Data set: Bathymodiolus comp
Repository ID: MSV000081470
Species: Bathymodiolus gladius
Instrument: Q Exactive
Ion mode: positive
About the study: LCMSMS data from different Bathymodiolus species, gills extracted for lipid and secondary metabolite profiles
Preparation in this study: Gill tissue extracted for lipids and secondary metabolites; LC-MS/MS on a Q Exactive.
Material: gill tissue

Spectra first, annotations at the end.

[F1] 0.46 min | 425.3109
57.034|73 "C3H5O+"
59.050|999 "C3H7O+"
101.060|160
117.091|208 "C6H13O2+"
266.248|44
[F2] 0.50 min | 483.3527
57.034|90 "C3H5O+"
59.050|999 "C3H7O+"
101.060|233 "C5H9O2+"
117.091|185 "C6H13O2+"
[F3] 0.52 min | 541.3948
57.034|54 "C3H5O+"
59.050|999 "C3H7O+"
101.060|216 "C5H9O2+"
115.075|32
117.091|153 "C6H13O2+"
230.167|32
393.452|40
[F4] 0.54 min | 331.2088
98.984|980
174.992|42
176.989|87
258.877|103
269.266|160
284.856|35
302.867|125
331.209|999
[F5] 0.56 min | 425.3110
57.034|97 "C3H5O+"
59.050|999 "C3H7O+"
101.060|128 "C5H9O2+"
117.091|221 "C6H13O2+"
[F6] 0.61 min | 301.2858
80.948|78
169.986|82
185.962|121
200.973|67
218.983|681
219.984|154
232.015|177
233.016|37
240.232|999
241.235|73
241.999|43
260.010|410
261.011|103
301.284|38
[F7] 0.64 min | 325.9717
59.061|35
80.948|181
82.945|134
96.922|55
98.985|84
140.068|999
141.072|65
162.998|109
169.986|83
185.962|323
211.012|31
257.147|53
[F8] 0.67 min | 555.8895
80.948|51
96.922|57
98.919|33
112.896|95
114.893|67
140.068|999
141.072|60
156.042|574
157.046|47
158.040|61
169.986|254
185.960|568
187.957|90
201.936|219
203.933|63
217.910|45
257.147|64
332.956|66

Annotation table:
F1 (425.3109): Neutral formula C21H44O8 ([M+H]+); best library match PPG (7), SMILES CC(O)COC(C)COC(C)COC(C)COC(C)COC(C)COC(C)CO.
F2 (483.3527): PPG (8), CC(O)COC(C)COC(C)COC(C)COC(C)COC(C)COC(C)COC(C)CO or a close isomer (C24H50O9, [M+H]+). Likely class: Organooxygen compounds.
Chance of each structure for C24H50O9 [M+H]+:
- PPG (8), CC(O)COC(C)COC(C)COC(C)COC(C)COC(C)COC(C)COC(C)CO, p=44%
- none of these, p=56%
F3 (541.3948): PPG (9), CC(O)COC(C)COC(C)COC(C)COC(C)COC(C)COC(C)COC(C)COC(C)CO or a close isomer (C27H56O10, [M+H]+).
Chance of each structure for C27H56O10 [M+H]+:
- PPG (9), CC(O)COC(C)COC(C)COC(C)COC(C)COC(C)COC(C)COC(C)COC(C)CO, p=47%
- none of these, p=53%
F4 (331.2088): Likely formula C15H32O6 ([M+Na]+, ion C15H32NaO6+). This ion alone may not settle the call.
F5 (425.3110): PPG (7), CC(O)COC(C)COC(C)COC(C)COC(C)COC(C)COC(C)CO or a close isomer (C21H44O8, [M+H]+).
Chance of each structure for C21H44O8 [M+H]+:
- PPG (7), CC(O)COC(C)COC(C)COC(C)COC(C)COC(C)COC(C)CO, p=49%
- none of these, p=51%
F6 (301.2858): Unknown.
F7 (325.9717): No confident match or formula.
F8 (555.8895): Not annotated.
